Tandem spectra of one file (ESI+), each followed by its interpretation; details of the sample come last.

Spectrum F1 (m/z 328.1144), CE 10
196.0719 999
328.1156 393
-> Composition C13H18N3O7+; not identified further.
Fragment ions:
- 328.1156 C13H18N3O7+ (precursor)
- 196.0719 C8H10N3O3+

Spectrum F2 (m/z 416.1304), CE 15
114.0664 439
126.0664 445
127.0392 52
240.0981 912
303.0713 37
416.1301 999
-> Best formula C16H21N3O10 as [M+H]+; not identified further.
Fragment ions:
- 416.1301 C16H22N3O10+ (precursor)
- 303.0713 C12H15O9+
- 240.0981 C10H14N3O4+
- 127.0392 C6H7O3+
- 126.0664 C5H8N3O+
- 114.0664 C4H8N3O+

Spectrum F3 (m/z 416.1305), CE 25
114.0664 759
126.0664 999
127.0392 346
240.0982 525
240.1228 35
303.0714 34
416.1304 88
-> Level 4: C16H21N3O10 | [M+H]+.
Fragment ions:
- 416.1304 C16H22N3O10+ (precursor)
- 240.0982 C10H14N3O4+
- 127.0392 C6H7O3+
- 126.0664 C5H8N3O+
- 114.0664 C4H8N3O+

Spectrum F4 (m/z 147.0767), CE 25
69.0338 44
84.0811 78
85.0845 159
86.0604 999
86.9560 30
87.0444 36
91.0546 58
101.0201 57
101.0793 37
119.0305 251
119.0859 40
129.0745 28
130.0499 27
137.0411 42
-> Likely formula C5H10N2O3 ([M+H]+, ion C5H11N2O3+).
Fragment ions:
- 86.0604 C4H8NO+
- 69.0338 C4H5O+

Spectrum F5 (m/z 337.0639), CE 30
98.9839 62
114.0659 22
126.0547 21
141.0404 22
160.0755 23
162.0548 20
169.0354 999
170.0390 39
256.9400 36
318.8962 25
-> Composition C10H9N8O6+; not identified further.
Fragment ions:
- 169.0354 C5H5N4O3+

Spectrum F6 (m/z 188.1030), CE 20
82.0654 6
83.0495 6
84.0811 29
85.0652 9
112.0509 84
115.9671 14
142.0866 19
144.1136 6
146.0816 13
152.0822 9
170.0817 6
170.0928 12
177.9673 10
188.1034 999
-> Composition C7H14N3O3+; not identified further.
Fragment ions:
- 188.1034 C7H14N3O3+ (precursor)
- 170.0928 C7H12N3O2+
- 152.0822 C7H10N3O+
- 146.0816 C6H12NO3+
- 144.1136 C6H14N3O+
- 112.0509 C4H6N3O+
- 85.0652 C5H9O+
- 84.0811 C5H10N+
- 83.0495 C5H7O+
- 82.0654 C5H8N+

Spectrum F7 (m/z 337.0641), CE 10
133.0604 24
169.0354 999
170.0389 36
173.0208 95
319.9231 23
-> Composition C10H9N8O6+; not identified further.
Fragment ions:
- 169.0354 C5H5N4O3+

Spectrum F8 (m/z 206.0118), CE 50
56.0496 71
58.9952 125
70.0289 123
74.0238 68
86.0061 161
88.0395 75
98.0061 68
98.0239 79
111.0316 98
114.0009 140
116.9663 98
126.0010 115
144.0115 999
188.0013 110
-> Ion formula probably C6H8NO5S+.
Fragment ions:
- 188.0013 C6H6NO4S+
- 144.0115 C5H6NO2S+
- 126.0010 C5H4NOS+
- 114.0009 C4H4NOS+
- 98.0239 C4H4NO2+
- 98.0061 C4H4NS+
- 88.0395 C3H6NO2+
- 86.0061 C3H4NS+
- 74.0238 C2H4NO2+
- 70.0289 C3H4NO+
- 58.9952 C2H3S+
- 56.0496 C3H6N+

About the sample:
Source given for the study: Homo sapiens
Study: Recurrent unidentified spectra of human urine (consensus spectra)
